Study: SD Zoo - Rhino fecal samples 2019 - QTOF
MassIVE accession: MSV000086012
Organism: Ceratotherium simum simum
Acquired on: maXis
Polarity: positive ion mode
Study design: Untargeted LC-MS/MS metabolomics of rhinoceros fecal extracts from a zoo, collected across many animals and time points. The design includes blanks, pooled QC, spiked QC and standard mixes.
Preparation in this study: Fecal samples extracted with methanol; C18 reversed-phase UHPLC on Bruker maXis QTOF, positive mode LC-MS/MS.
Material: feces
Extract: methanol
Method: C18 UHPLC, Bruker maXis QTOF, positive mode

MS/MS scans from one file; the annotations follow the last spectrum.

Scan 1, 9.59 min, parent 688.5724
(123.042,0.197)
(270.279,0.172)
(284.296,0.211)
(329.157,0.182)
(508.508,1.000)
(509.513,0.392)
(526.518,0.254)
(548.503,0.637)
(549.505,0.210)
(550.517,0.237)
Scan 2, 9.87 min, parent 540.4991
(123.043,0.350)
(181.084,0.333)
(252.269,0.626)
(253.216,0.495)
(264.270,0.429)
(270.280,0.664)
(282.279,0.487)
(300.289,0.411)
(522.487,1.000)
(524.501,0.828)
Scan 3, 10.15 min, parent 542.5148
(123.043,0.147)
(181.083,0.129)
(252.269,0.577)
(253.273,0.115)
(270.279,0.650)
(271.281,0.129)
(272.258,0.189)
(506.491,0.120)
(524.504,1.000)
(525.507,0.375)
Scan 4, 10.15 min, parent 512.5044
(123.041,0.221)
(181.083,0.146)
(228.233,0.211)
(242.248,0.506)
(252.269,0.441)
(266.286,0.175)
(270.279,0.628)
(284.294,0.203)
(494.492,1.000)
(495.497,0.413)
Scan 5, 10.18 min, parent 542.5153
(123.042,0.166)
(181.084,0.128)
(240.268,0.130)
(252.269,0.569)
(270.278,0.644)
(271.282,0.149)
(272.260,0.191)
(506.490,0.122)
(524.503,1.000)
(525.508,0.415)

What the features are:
1 (688.5724): Likely formula C39H77NO8 ([M+H]+, ion C39H78NO8+). Likely class: Sphingolipids.
Annotated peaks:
550.517: C35H68NO3+
526.518: C33H68NO3+
508.508: C33H66NO2+
284.296: C18H38NO+
270.279: C17H36NO+
2 (540.4991): The ion is C33H66NO4+.
Annotated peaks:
522.487: C33H64NO3+
300.289: C18H38NO2+
282.279: C18H36NO+
270.280: C17H36NO+
264.270: C18H34N+
253.216: C16H29O2+
252.269: C17H34N+
3 (542.5148): Likely formula C33H67NO4 ([M+H]+, ion C33H68NO4+). Likely class: Sphingolipids.
Annotated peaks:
524.504: C33H66NO3+
506.491: C33H64NO2+
272.258: C16H34NO2+
270.279: C17H36NO+
252.269: C17H34N+
4 (512.5044): Likely formula C32H65NO3 ([M+H]+, ion C32H66NO3+). Likely class: Sphingolipids.
Annotated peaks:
494.492: C32H64NO2+
284.294: C18H38NO+
270.279: C17H36NO+
266.286: C18H36N+
252.269: C17H34N+
242.248: C15H32NO+
228.233: C14H30NO+
5 (542.5153): Likely formula C33H67NO4 ([M+H]+, ion C33H68NO4+). Likely class: Sphingolipids.
Annotated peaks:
524.503: C33H66NO3+
506.490: C33H64NO2+
272.260: C16H34NO2+
270.278: C17H36NO+
252.269: C17H34N+
240.268: C16H34N+
